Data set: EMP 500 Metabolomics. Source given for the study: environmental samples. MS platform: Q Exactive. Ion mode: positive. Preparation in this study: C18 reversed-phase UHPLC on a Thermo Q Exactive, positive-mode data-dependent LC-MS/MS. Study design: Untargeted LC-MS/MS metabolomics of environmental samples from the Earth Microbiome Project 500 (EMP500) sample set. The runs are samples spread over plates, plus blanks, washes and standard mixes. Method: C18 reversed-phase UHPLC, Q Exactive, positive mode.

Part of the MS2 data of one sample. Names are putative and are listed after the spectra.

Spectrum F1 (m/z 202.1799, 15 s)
above 30% of base peak: 202.180 [C11H24NO2+ (precursor)], 102.091 [C5H12NO+]
10-30%: 62.060 [C2H8NO+]
below 10%: 85.065 [C5H9O+], 123.117 [C9H15+ (loss of C2H9NO2)], 146.118 [C7H16NO2+ (loss of C4H8)], 103.095, 57.070
Spectrum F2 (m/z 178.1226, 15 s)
above 30% of base peak: 178.123 [C11H16NO+ (precursor)], 119.049 [C8H7O+ (loss of C3H9N)]
10-30%: 58.066 [C3H8N+], 91.054 [C7H7+ (loss of C4H9NO)]
below 10%: 118.086, 62.982, 120.052, 59.073
Spectrum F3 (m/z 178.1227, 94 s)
above 30% of base peak: 178.123 [C11H16NO+ (precursor)], 119.049 [C8H7O+ (loss of C3H9N)]
10-30%: 58.066 [C3H8N+], 73.029, 91.054 [C7H7+ (loss of C4H9NO)]
below 10%: 88.022, 155.975, 172.954, 146.961, 155.933
Spectrum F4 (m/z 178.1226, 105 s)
above 30% of base peak: 178.123 [C11H16NO+ (precursor)], 119.049 [C8H7O+ (loss of C3H9N)]
10-30%: 58.066 [C3H8N+], 73.029, 91.054 [C7H7+ (loss of C4H9NO)], 155.975
below 10%: 88.022, 172.952, 128.951, 132.958
Spectrum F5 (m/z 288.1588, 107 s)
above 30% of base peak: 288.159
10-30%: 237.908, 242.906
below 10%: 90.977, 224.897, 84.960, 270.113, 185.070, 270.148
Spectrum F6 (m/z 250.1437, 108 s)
above 30% of base peak: 250.144 [C14H20NO3+ (precursor)]
10-30%: 232.134 [C14H18NO2+ (loss of H2O)]
below 10%: 226.923, 116.107 [C6H14NO+], 123.117 [C9H15+], 80.948, 232.928, 102.091 [C5H12NO+], 84.960, 204.139 [C13H18NO+ (loss of CH2O2)]
Spectrum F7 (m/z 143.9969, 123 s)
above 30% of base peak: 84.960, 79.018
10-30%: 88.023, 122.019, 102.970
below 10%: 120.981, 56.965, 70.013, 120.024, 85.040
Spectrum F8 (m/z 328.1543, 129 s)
above 30% of base peak: 328.154 [C19H22NO4+ (precursor)]
10-30%: 89.060, 310.144 [C19H20NO3+ (loss of H2O)], 133.086
below 10%: 318.898, 82.945, 73.029 [C3H5O2+], 198.045, 54.948, 152.058

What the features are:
F1 (202.1799): C11H23NO2, seen as [M+H]+. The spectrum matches 4-Hydroxy-1-(2-hydroxyethyl)-2,2,6,6-tetramethylpiperidine, OCCN1C(C)(C)CC(O)CC1(C)C (MSI level 2).
F2 (178.1226): The ion is C11H16NO+. Likely class: Benzene and substituted derivatives.
Ranked candidates for C11H16NO [M]+: (3-formylphenyl)methyl-trimethylazanium, C[N+](C)(C)Cc1cccc(C=O)c1 (24%); (2-formylphenyl)methyl-trimethylazanium, C[N+](C)(C)Cc1ccccc1C=O (24%); trimethyl(phenacyl)azanium, C[N+](C)(C)CC(=O)c1ccccc1 (16%); (4-formylphenyl)methyl-trimethylazanium, C[N+](C)(C)Cc1ccc(C=O)cc1 (4%); not listed (32%)
F3 (178.1227): The ion is C11H16NO+.
Ranked candidates for C11H16NO [M]+: trimethyl(phenacyl)azanium, C[N+](C)(C)CC(=O)c1ccccc1 (40%); (2-formylphenyl)methyl-trimethylazanium, C[N+](C)(C)Cc1ccccc1C=O (14%); (3-formylphenyl)methyl-trimethylazanium, C[N+](C)(C)Cc1cccc(C=O)c1 (10%); (4-formylphenyl)methyl-trimethylazanium, C[N+](C)(C)Cc1ccc(C=O)cc1 (3%); not listed (33%)
F4 (178.1226): The ion is C11H16NO+.
Ranked candidates for C11H16NO [M]+: trimethyl(phenacyl)azanium, C[N+](C)(C)CC(=O)c1ccccc1 (40%); (2-formylphenyl)methyl-trimethylazanium, C[N+](C)(C)Cc1ccccc1C=O (14%); (3-formylphenyl)methyl-trimethylazanium, C[N+](C)(C)Cc1cccc(C=O)c1 (10%); (4-formylphenyl)methyl-trimethylazanium, C[N+](C)(C)Cc1ccc(C=O)cc1 (3%); not listed (33%)
F5 (288.1588): No annotation.
F6 (250.1437): The ion is C14H20NO3+.
F7 (143.9969): Unknown.
F8 (328.1543): The ion is C19H22NO4+.
Ranked candidates for C19H21NO4 [M+H]+: C#CCN1CCC23c4c5ccc(O)c4OC2C(O)CCC3(O)C1C5 (16%); Naloxone, C=CCN1CCC23c4c5ccc(O)c4OC2C(=O)CCC3(O)C1C5 (6%); COc1ccc2c3c1OCC1C(=O)C=CC4(O)C(C2)N(C)CCC314 (4%); not listed (74%)
